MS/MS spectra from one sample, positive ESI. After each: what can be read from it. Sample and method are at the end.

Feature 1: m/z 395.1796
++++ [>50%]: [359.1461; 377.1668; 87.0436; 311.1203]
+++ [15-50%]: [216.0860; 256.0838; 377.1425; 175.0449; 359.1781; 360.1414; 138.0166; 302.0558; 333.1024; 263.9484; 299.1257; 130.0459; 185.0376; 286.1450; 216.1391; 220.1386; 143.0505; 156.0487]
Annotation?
Level 4: C19H19FN8O | [M+H]+. Eluted at 135 s.
Assigned peaks: 143.0505 C10H7O+; 286.1450 C15H17FN5+; 311.1203 C14H12FN8+; 333.1024 C16H10FN8+; 360.1414 C19H15FN7+; 377.1668 C19H18FN8+

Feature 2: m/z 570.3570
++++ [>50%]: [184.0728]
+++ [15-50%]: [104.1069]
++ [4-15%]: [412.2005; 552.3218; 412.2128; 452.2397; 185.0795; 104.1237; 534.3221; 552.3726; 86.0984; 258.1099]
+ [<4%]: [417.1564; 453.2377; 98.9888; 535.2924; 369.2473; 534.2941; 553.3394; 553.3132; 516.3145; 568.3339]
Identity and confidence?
Lipid: LPC 22:5 (C30H52NO7P, [M+H]+). Eluted at 564 s.
Assigned peaks: 86.0984 C5H12N+; 104.1069 C5H14NO+; 184.0728 C5H15NO4P+; 185.0795 C9H13O4+

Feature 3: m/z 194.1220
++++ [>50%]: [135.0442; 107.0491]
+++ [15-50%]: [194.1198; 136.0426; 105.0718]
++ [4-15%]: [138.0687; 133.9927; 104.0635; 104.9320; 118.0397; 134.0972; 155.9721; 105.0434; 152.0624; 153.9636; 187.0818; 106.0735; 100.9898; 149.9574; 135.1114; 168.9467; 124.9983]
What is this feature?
Composition C11H16NO2+; not identified further. (p = 0.91). Eluted at 624 s.
Assigned peaks: 105.0718 C8H9+; 107.0491 C7H7O+; 134.0972 C9H12N+; 135.0442 C8H7O2+; 194.1198 precursor

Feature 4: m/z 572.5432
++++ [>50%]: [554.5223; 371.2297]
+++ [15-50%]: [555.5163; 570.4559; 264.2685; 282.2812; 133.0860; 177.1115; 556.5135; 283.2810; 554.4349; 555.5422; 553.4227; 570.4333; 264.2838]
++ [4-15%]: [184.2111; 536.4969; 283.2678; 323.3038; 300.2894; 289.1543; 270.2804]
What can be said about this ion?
Lipid: Cer 18:1;O2/20:2 (C38H71NO3, [M+H-H2O]+). Eluted at 914 s.
Assigned peaks: 264.2685 C18H34N+; 270.2804 C17H36NO+; 282.2812 C18H36NO+; 300.2894 C18H38NO2+; 555.5163 C38H67O2+; 556.5135 C37H66NO2+

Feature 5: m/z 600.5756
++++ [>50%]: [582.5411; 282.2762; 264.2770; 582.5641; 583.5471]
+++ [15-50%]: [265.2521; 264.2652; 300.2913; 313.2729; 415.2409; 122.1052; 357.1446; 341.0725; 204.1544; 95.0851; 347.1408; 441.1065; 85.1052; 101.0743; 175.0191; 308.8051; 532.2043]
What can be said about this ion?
Cer 18:1;O2/22:2, C40H75NO3, [M+H-H2O]+; ceramide by its class-specific fragments. Eluted at 987 s.
Assigned peaks: 95.0851 C7H11+; 265.2521 C18H33O+; 282.2762 C18H36NO+; 300.2913 C18H38NO2+; 582.5641 C40H72NO+; 583.5471 C40H71O2+
